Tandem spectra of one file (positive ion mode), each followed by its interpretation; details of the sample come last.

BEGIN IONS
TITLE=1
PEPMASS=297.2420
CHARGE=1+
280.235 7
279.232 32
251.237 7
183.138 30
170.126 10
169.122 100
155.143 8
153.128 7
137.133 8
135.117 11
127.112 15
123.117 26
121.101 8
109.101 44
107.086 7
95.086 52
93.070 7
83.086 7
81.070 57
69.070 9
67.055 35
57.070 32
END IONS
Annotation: Ion formula C18H33O3+; adduct and structure open. (p = 1.00). RT 267 s.
Peaks: 279.232 = C18H31O2+ (loss of H2O); 251.237 = C17H31O+ (loss of CH2O2); 183.138 = C11H19O2+ (loss of C7H14O); 169.122 = C10H17O2+ (loss of C8H16O); 155.143 = C10H19O+ (loss of C8H14O2); 153.128 = C10H17O+ (loss of C8H16O2); 137.133 = C10H17+ (loss of C8H16O3); 135.117 = C10H15+ (loss of C8H18O3); 127.112 = C8H15O+ (loss of C10H18O2); 123.117 = C9H15+ (loss of C9H18O3); 121.101 = C9H13+ (loss of C9H20O3); 109.101 = C8H13+ (loss of C10H20O3); 107.086 = C8H11+ (loss of C10H22O3); 95.086 = C7H11+; 93.070 = C7H9+; 83.086 = C6H11+; 81.070 = C6H9+; 69.070 = C5H9+; 67.055 = C5H7+; 57.070 = C4H9+

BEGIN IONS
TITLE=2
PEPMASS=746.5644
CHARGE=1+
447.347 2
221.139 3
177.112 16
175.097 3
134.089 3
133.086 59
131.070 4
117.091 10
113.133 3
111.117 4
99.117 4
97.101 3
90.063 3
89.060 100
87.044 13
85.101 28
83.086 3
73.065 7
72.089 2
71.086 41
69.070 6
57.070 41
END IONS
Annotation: Ion C37H80NO13+, likely [M+NH4]+ of C37H76O13; structure open. Likely class: Organooxygen compounds. (p = 0.98). RT 270 s.
Possible structures for C37H76O13 [M+NH4]+ (probability): 30% CCCCCCCCCCCCCOCCOCCOCCOCCOCCOCCOCCOCCOCCOCCOCCOCCO; 6% CC(C)CCCCCCCCCCOCCOCCOCCOCCOCCOCCOCCOCCOCCOCCOCCOCCO; 64% something else
Peaks: 177.112 = C8H17O4+; 133.086 = C6H13O3+; 117.091 = C6H13O2+; 111.117 = C8H15+; 99.117 = C7H15+; 89.060 = C4H9O2+; 87.044 = C4H7O2+; 85.101 = C6H13+; 73.065 = C4H9O+; 71.086 = C5H11+; 69.070 = C5H9+; 57.070 = C4H9+

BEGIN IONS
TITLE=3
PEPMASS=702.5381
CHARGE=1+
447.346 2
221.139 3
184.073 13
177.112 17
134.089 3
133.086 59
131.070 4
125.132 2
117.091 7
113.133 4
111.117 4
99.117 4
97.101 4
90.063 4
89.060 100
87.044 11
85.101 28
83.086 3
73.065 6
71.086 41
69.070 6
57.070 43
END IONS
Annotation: Ion C35H76NO12+, likely [M+NH4]+ of C35H72O12; structure open. Likely class: Organooxygen compounds. (p = 0.96). RT 270 s.
Possible structures for C35H72O12 [M+NH4]+ (probability): 30% CCCCCCCCCCCCCOCCOCCOCCOCCOCCOCCOCCOCCOCCOCCOCCO; 8% CC(C)CCCCCCCCCCOCCOCCOCCOCCOCCOCCOCCOCCOCCOCCOCCO; 62% something else
Peaks: 184.073 = C9H12O4+•; 177.112 = C8H17O4+; 133.086 = C6H13O3+; 117.091 = C6H13O2+; 111.117 = C8H15+; 99.117 = C7H15+; 89.060 = C4H9O2+; 87.044 = C4H7O2+; 85.101 = C6H13+; 73.065 = C4H9O+; 71.086 = C5H11+; 69.070 = C5H9+; 57.070 = C4H9+

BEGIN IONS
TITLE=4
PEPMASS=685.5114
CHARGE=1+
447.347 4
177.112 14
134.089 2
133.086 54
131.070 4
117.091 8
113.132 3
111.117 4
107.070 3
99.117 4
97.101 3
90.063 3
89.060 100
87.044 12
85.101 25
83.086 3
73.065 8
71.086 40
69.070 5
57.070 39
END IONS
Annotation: Ion C35H73O12+, likely [M+H]+ of C35H72O12; structure open. Likely class: Organooxygen compounds. (p = 0.99). RT 275 s.
Possible structures for C35H72O12 [M+H]+ (probability): 30% CCCCCCCCCCCCCOCCOCCOCCOCCOCCOCCOCCOCCOCCOCCOCCO; 9% CC(C)CCCCCCCCCCOCCOCCOCCOCCOCCOCCOCCOCCOCCOCCOCCO; 3% CCCCCCC(C)CCCCCOCCOCCOCCOCCOCCOCCOCCOCCOCCOCCOCCO (in silico); 58% something else
Peaks: 177.112 = C8H17O4+; 133.086 = C6H13O3+; 117.091 = C6H13O2+; 99.117 = C7H15+; 89.060 = C4H9O2+; 87.044 = C4H7O2+; 85.101 = C6H13+; 73.065 = C4H9O+; 71.086 = C5H11+; 69.070 = C5H9+; 57.070 = C4H9+

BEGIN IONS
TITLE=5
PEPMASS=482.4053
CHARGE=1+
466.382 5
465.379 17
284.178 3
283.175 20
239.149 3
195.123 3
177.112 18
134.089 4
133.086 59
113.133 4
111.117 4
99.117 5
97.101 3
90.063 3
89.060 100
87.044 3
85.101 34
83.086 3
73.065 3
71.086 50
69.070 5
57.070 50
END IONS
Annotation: Ion C25H56NO7+, likely [M+NH4]+ of C25H52O7; structure open. Likely class: Organooxygen compounds. (p = 1.00). RT 276 s.
Possible structures for C25H52O7 [M+NH4]+ (probability): 30% CCCCCCCCCCCCCOCCOCCOCCOCCOCCOCCO; 11% CC(C)CCCCCCCCCCOCCOCCOCCOCCOCCOCCO; 59% something else
Peaks: 465.379 = C25H53O7+ (loss of NH3); 283.175 = C12H27O7+ (loss of C13H29N); 111.117 = C8H15+; 99.117 = C7H15+; 85.101 = C6H13+; 71.086 = C5H11+; 69.070 = C5H9+; 57.070 = C4H9+

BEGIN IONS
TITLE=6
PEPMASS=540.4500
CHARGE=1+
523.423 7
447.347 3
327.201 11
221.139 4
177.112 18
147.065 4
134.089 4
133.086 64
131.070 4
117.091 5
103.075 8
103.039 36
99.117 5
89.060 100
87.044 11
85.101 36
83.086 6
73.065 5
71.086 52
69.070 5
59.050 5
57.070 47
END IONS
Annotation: Ion C28H62NO8+, likely [M+NH4]+ of C28H58O8; structure open. (p = 0.99). RT 286 s.
Possible structures for C28H58O8 [M+NH4]+ (probability): 48% CCCCCCCCCCCCCCOCCOCCOCCOCCOCCOCCOCCO; 52% something else
Peaks: 523.423 = C28H59O8+ (loss of NH3); 327.201 = C14H31O8+; 117.091 = C6H13O2+; 103.075 = C5H11O2+; 103.039 = C4H7O3+; 99.117 = C7H15+; 87.044 = C4H7O2+; 85.101 = C6H13+; 83.086 = C6H11+; 73.065 = C4H9O+; 71.086 = C5H11+; 69.070 = C5H9+; 59.050 = C3H7O+; 57.070 = C4H9+

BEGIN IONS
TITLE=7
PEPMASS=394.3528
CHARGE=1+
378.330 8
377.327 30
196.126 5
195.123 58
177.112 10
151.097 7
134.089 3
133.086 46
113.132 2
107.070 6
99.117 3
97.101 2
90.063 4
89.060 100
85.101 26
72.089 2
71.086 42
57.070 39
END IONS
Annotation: Ion C21H48NO5+, likely [M+NH4]+ of C21H44O5; structure open. Likely class: Organooxygen compounds. (p = 0.99). RT 287 s.
Possible structures for C21H44O5 [M+NH4]+ (probability): 30% 2-[2-[2-(2-tridecoxyethoxy)ethoxy]ethoxy]ethanol, CCCCCCCCCCCCCOCCOCCOCCOCCO; 5% 2-[2-[2-[2-(11-methyldodecoxy)ethoxy]ethoxy]ethoxy]ethanol, CC(C)CCCCCCCCCCOCCOCCOCCOCCO; 65% something else
Peaks: 377.327 = C21H45O5+ (loss of NH3); 195.123 = C8H19O5+ (loss of C13H29N); 151.097 = C6H15O4+; 107.070 = C4H11O3+; 85.101 = C6H13+; 71.086 = C5H11+; 57.070 = C4H9+

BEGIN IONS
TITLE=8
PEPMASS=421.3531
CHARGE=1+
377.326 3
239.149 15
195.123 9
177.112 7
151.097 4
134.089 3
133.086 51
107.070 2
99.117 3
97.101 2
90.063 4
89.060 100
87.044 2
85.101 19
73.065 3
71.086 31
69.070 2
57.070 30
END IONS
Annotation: Ion C23H49O6+, likely [M+H]+ of C23H48O6; structure open. Likely class: Organooxygen compounds. (p = 0.99). RT 289 s.
Possible structures for C23H48O6 [M+H]+ (probability): 48% 2-[2-[2-[2-(2-tridecoxyethoxy)ethoxy]ethoxy]ethoxy]ethanol, CCCCCCCCCCCCCOCCOCCOCCOCCOCCO; 52% something else
Peaks: 239.149 = C10H23O6+ (loss of C13H26); 195.123 = C8H19O5+; 151.097 = C6H15O4+; 85.101 = C6H13+; 71.086 = C5H11+; 57.070 = C4H9+

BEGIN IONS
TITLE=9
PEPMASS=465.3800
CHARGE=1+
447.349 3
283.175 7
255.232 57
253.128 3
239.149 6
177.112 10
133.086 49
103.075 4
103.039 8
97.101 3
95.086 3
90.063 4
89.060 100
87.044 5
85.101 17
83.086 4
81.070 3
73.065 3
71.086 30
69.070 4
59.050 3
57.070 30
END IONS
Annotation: Ion C25H53O7+, likely [M+H]+ of C25H52O7; structure open. (p = 0.94). RT 293 s.
Possible structures for C25H52O7 [M+H]+ (probability): 30% CCCCCCCCCCCCCOCCOCCOCCOCCOCCOCCO; 12% CC(C)CCCCCCCCCCOCCOCCOCCOCCOCCOCCO; 58% something else
Peaks: 283.175 = C12H27O7+ (loss of C13H26); 255.232 = C16H31O2+; 239.149 = C10H23O6+; 103.039 = C4H7O3+; 87.044 = C4H7O2+; 85.101 = C6H13+; 71.086 = C5H11+; 69.070 = C5H9+; 57.070 = C4H9+

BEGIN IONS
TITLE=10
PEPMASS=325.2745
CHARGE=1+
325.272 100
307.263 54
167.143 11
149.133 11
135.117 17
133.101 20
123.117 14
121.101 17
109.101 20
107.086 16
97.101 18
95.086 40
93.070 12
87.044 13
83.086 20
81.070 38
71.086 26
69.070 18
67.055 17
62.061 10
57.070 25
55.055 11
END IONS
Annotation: Ion formula C20H37O3+; adduct and structure open. (p = 1.00). RT 293 s.
Peaks: 325.272 = precursor; 307.263 = C20H35O2+ (loss of H2O); 167.143 = C11H19O+ (loss of C9H18O2); 149.133 = C11H17+ (loss of C9H20O3); 135.117 = C10H15+ (loss of C10H22O3); 133.101 = C10H13+ (loss of C10H24O3); 123.117 = C9H15+; 121.101 = C9H13+; 109.101 = C8H13+; 107.086 = C8H11+; 97.101 = C7H13+; 95.086 = C7H11+; 93.070 = C7H9+; 87.044 = C4H7O2+; 83.086 = C6H11+; 81.070 = C6H9+; 71.086 = C5H11+; 69.070 = C5H9+; 67.055 = C5H7+; 57.070 = C4H9+; 55.055 = C4H7+

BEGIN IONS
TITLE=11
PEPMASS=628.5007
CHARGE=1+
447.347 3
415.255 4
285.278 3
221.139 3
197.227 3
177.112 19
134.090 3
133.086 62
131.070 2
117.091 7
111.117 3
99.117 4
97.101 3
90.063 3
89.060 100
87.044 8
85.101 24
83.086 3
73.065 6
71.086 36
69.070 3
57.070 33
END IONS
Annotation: Level 3: related to the [M+NH4]+ ion of Polidocanol, CCCCCCCCCCCCOCCOCCOCCOCCOCCOCCOCCOCCOCCO, with +C2H4 (+28.0313 Da). Ion C32H70NO10+, neutral C32H66O10. Likely change: C2H4 more (chain two carbons longer, or two methyls). RT 296 s.
Peaks: 415.255 = C18H39O10+; 285.278 = C18H37O2+; 221.139 = C10H21O5+; 197.227 = C14H29+; 177.112 = C8H17O4+; 133.086 = C6H13O3+; 131.070 = C6H11O3+; 117.091 = C6H13O2+; 111.117 = C8H15+; 99.117 = C7H15+; 97.101 = C7H13+; 89.060 = C4H9O2+; 87.044 = C4H7O2+; 85.101 = C6H13+; 83.086 = C6H11+; 73.065 = C4H9O+; 71.086 = C5H11+; 69.070 = C5H9+; 57.070 = C4H9+

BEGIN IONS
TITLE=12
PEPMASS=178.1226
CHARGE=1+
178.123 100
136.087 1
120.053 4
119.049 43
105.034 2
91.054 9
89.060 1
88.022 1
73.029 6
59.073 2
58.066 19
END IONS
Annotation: Ion formula C11H16NO+; adduct and structure open. Likely class: Benzene and substituted derivatives. (p = 1.00). RT 296 s.
Possible structures for C11H16NO [M]+ (probability): 34% (3-formylphenyl)methyl-trimethylazanium, C[N+](C)(C)Cc1cccc(C=O)c1; 27% (2-formylphenyl)methyl-trimethylazanium, C[N+](C)(C)Cc1ccccc1C=O; 16% trimethyl(phenacyl)azanium, C[N+](C)(C)CC(=O)c1ccccc1; 4% (4-formylphenyl)methyl-trimethylazanium, C[N+](C)(C)Cc1ccc(C=O)cc1; 19% something else
Peaks: 178.123 = precursor; 119.049 = C8H7O+ (loss of C3H9N); 105.034 = C7H5O+ (loss of C4H11N); 91.054 = C7H7+ (loss of C4H9NO); 58.066 = C3H8N+ (loss of C8H8O)

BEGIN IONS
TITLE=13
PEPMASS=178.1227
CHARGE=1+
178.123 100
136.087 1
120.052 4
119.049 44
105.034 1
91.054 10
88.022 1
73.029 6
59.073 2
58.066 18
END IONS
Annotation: Ion formula C11H16NO+; adduct and structure open. Likely class: Benzene and substituted derivatives. (p = 1.00). RT 310 s.
Possible structures for C11H16NO [M]+ (probability): 34% (3-formylphenyl)methyl-trimethylazanium, C[N+](C)(C)Cc1cccc(C=O)c1; 27% (2-formylphenyl)methyl-trimethylazanium, C[N+](C)(C)Cc1ccccc1C=O; 16% trimethyl(phenacyl)azanium, C[N+](C)(C)CC(=O)c1ccccc1; 4% (4-formylphenyl)methyl-trimethylazanium, C[N+](C)(C)Cc1ccc(C=O)cc1; 19% something else
Peaks: 178.123 = precursor; 119.049 = C8H7O+ (loss of C3H9N); 91.054 = C7H7+ (loss of C4H9NO); 58.066 = C3H8N+ (loss of C8H8O)

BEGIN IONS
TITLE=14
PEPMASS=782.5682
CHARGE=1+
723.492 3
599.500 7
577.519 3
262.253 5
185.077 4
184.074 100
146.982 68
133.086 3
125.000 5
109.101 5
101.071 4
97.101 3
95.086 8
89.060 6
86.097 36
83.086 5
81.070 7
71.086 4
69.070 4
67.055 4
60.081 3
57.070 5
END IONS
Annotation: Ion formula C42H82NNaO8P+; adduct and structure open. Likely class: Glycerophospholipids. (p = 0.95). RT 318 s.
Peaks: 262.253 = C18H32N+; 146.982 = C2H5NaO4P+; 109.101 = C8H13+; 95.086 = C7H11+; 86.097 = C5H12N+; 83.086 = C6H11+; 81.070 = C6H9+; 57.070 = C4H9+

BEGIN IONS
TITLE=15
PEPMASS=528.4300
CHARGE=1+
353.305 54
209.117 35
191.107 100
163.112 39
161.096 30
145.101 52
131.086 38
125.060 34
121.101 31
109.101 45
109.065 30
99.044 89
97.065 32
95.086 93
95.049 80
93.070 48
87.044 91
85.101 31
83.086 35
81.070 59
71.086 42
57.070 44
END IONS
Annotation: Ion C30H58NO6+, likely [M+NH4]+ of C30H54O6; structure open. (p = 0.92). RT 328 s.
Peaks: 353.305 = C22H41O3+ (loss of C8H17NO3); 209.117 = C12H17O3+; 191.107 = C12H15O2+; 163.112 = C11H15O+; 161.096 = C11H13O+; 145.101 = C11H13+; 131.086 = C10H11+; 125.060 = C7H9O2+; 121.101 = C9H13+; 109.101 = C8H13+; 109.065 = C7H9O+; 99.044 = C5H7O2+; 97.065 = C6H9O+; 95.086 = C7H11+; 95.049 = C6H7O+; 93.070 = C7H9+; 87.044 = C4H7O2+; 85.101 = C6H13+; 83.086 = C6H11+; 81.070 = C6H9+; 71.086 = C5H11+; 57.070 = C4H9+

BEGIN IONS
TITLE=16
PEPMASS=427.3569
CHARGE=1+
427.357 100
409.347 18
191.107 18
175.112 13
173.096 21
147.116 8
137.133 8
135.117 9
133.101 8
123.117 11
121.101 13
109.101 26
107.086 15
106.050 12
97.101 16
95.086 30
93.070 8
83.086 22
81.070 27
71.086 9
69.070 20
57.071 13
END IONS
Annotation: Ion formula C29H47O2+; adduct and structure open. Likely class: Steroids and steroid derivatives. (p = 0.98). RT 339 s.
Possible structures for C29H46O2 [M+H]+ (probability): 7% CCC(CCC(C)C1CCC2(C)C1CCC1C2CC(=O)C2=CC(=O)CCC21C)C(C)C; 6% CCC(CCC(C)C1CCC2C3=CC(=O)C4CC(=O)CCC4(C)C3CCC21C)C(C)C (in silico); 87% something else
Peaks: 427.357 = precursor; 409.347 = C29H45O+ (loss of H2O); 191.107 = C12H15O2+; 175.112 = C12H15O+; 173.096 = C12H13O+; 147.116 = C11H15+; 137.133 = C10H17+; 135.117 = C10H15+; 133.101 = C10H13+; 123.117 = C9H15+; 121.101 = C9H13+; 109.101 = C8H13+; 107.086 = C8H11+; 97.101 = C7H13+; 95.086 = C7H11+; 93.070 = C7H9+; 83.086 = C6H11+; 81.070 = C6H9+; 71.086 = C5H11+; 69.070 = C5H9+; 57.071 = C4H9+

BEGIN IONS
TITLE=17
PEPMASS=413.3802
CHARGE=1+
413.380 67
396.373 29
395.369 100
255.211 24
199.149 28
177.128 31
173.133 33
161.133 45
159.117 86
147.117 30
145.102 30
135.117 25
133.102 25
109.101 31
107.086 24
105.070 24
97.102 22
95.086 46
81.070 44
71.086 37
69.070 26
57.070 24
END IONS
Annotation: Ion formula C29H49O+; adduct and structure open. Likely class: Steroids and steroid derivatives. (p = 1.00). RT 349 s.
Peaks: 413.380 = precursor; 395.369 = C29H47+ (loss of H2O); 255.211 = C19H27+ (loss of C10H22O); 199.149 = C15H19+; 177.128 = C12H17O+; 173.133 = C13H17+; 161.133 = C12H17+; 159.117 = C12H15+; 147.117 = C11H15+; 145.102 = C11H13+; 135.117 = C10H15+; 133.102 = C10H13+; 109.101 = C8H13+; 107.086 = C8H11+; 105.070 = C8H9+; 97.102 = C7H13+; 95.086 = C7H11+; 81.070 = C6H9+; 71.086 = C5H11+; 69.070 = C5H9+; 57.070 = C4H9+

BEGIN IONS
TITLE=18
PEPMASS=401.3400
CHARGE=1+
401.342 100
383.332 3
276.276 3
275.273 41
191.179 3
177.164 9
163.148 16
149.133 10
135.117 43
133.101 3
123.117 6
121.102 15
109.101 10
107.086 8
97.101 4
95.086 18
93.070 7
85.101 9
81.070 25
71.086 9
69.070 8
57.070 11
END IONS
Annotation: Ion formula C27H45O2+; adduct and structure open. (p = 1.00). RT 349 s.
Peaks: 401.342 = precursor; 383.332 = C27H43O+ (loss of H2O); 275.273 = C20H35+ (loss of C7H10O2); 191.179 = C14H23+; 177.164 = C13H21+; 163.148 = C12H19+; 149.133 = C11H17+; 135.117 = C10H15+; 133.101 = C10H13+; 123.117 = C9H15+; 121.102 = C9H13+; 109.101 = C8H13+; 107.086 = C8H11+; 97.101 = C7H13+; 95.086 = C7H11+; 93.070 = C7H9+; 85.101 = C6H13+; 81.070 = C6H9+; 71.086 = C5H11+; 69.070 = C5H9+; 57.070 = C4H9+

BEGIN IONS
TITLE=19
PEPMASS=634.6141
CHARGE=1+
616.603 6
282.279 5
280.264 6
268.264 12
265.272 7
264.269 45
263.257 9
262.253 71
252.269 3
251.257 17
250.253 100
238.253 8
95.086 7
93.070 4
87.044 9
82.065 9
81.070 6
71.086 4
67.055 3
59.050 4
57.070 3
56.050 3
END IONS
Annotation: Lipid: Cer 41:2;O2 (C41H79NO3, [M+H]+). RT 351 s.
Peaks: 616.603 = C41H78NO2+ (loss of H2O); 282.279 = C18H36NO+; 280.264 = C18H34NO+; 268.264 = C17H34NO+; 264.269 = C18H34N+; 262.253 = C18H32N+; 250.253 = C17H32N+; 238.253 = C16H32N+; 95.086 = C7H11+; 93.070 = C7H9+; 87.044 = C4H7O2+; 82.065 = C5H8N+; 81.070 = C6H9+

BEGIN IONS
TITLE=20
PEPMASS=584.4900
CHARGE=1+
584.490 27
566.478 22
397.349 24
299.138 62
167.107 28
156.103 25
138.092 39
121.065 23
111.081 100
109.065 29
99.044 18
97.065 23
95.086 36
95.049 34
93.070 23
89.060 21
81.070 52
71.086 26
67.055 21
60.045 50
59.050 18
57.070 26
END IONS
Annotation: Level 4: C34H65NO6 | [M+H]+. RT 357 s.
Peaks: 584.490 = precursor; 566.478 = C34H64NO5+ (loss of H2O); 167.107 = C10H15O2+; 156.103 = C8H14NO2+; 138.092 = C8H12NO+; 121.065 = C8H9O+; 111.081 = C7H11O+; 109.065 = C7H9O+; 99.044 = C5H7O2+; 97.065 = C6H9O+; 95.086 = C7H11+; 95.049 = C6H7O+; 93.070 = C7H9+; 81.070 = C6H9+; 71.086 = C5H11+; 67.055 = C5H7+; 60.045 = C2H6NO+; 59.050 = C3H7O+; 57.070 = C4H9+

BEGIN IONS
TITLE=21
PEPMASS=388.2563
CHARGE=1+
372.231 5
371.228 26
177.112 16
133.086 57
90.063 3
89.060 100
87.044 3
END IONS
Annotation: Best structure, with high confidence: Octaethylene glycol, OCCOCCOCCOCCOCCOCCOCCOCCO (C16H34O9, [M+NH4]+). Likely class: Organooxygen compounds. (p = 0.90). RT 358 s.
Possible structures for C16H34O9 [M+NH4]+ (probability): 90% Octaethylene glycol, OCCOCCOCCOCCOCCOCCOCCOCCO; 10% something else
Peaks: 371.228 = C16H35O9+ (loss of NH3); 177.112 = C8H17O4+ from *CCOCCOCCOCCO; 133.086 = C6H13O3+ from *CCOCCOCCO; 89.060 = C4H9O2+ from *CCOCCO

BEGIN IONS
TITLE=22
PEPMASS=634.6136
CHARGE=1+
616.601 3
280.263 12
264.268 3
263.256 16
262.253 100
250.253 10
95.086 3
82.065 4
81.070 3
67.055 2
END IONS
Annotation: Ion C41H80NO3+, likely [M+H]+ of C41H79NO3; structure open. Likely class: Fatty Acyls. (p = 0.99). RT 362 s.
Peaks: 280.263 = C18H34NO+; 262.253 = C18H32N+; 250.253 = C17H32N+; 82.065 = C5H8N+

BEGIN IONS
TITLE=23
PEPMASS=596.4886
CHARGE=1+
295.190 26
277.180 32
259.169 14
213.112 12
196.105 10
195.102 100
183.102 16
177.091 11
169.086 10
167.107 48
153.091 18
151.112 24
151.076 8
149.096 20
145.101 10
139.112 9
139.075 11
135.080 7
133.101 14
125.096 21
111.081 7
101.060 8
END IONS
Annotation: Ion C35H66NO6+, likely [M+NH4]+ of C35H62O6; structure open. (p = 0.95). RT 367 s.
Peaks: 295.190 = C17H27O4+; 277.180 = C17H25O3+; 259.169 = C17H23O2+; 213.112 = C11H17O4+; 195.102 = C11H15O3+; 183.102 = C10H15O3+; 177.091 = C11H13O2+; 169.086 = C9H13O3+; 167.107 = C10H15O2+; 153.091 = C9H13O2+; 151.112 = C10H15O+; 151.076 = C9H11O2+; 149.096 = C10H13O+; 145.101 = C11H13+; 139.112 = C9H15O+; 139.075 = C8H11O2+; 135.080 = C9H11O+; 133.101 = C10H13+; 125.096 = C8H13O+; 111.081 = C7H11O+; 101.060 = C5H9O2+

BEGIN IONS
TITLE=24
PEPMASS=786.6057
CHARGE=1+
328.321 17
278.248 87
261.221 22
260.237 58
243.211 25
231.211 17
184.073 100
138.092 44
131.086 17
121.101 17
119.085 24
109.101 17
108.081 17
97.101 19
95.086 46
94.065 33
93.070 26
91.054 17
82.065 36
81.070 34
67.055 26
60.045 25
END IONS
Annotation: Fragments are those of a phosphatidylcholine. Mass fits PC 36:2, C44H84NO8P, as [M+H]+. RT 368 s.
Peaks: 328.321 = C20H42NO2+; 278.248 = C18H32NO+; 261.221 = C18H29O+; 260.237 = C18H30N+; 243.211 = C18H27+; 231.211 = C17H27+; 184.073 = C5H15NO4P+; 138.092 = C8H12NO+; 131.086 = C10H11+; 121.101 = C9H13+; 119.085 = C9H11+; 109.101 = C8H13+; 108.081 = C7H10N+; 97.101 = C7H13+; 95.086 = C7H11+; 94.065 = C6H8N+; 93.070 = C7H9+; 91.054 = C7H7+; 82.065 = C5H8N+; 81.070 = C6H9+; 67.055 = C5H7+; 60.045 = C2H6NO+

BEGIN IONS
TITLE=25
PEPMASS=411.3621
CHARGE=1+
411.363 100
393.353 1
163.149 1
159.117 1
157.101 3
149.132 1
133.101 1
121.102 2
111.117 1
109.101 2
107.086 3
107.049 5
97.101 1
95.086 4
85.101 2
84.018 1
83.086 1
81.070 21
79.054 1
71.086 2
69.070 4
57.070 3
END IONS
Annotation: Ion formula C29H47O+; adduct and structure open. Likely class: Steroids and steroid derivatives. (p = 1.00). RT 375 s.
Peaks: 411.363 = precursor; 393.353 = C29H45+ (loss of H2O); 163.149 = C12H19+; 159.117 = C12H15+; 157.101 = C12H13+; 149.132 = C11H17+; 133.101 = C10H13+; 121.102 = C9H13+; 111.117 = C8H15+; 109.101 = C8H13+; 107.086 = C8H11+; 107.049 = C7H7O+; 97.101 = C7H13+; 95.086 = C7H11+; 85.101 = C6H13+; 83.086 = C6H11+; 81.070 = C6H9+; 79.054 = C6H7+; 71.086 = C5H11+; 69.070 = C5H9+; 57.070 = C4H9+

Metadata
Species: Homo sapiens
Mass spectrometer: Q Exactive
Study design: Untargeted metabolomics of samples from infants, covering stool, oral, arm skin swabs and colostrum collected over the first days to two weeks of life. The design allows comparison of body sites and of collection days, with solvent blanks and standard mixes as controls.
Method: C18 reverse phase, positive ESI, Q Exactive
Material: feces
Extract: ethanol-water (9:1)
Time: day 2
Accession: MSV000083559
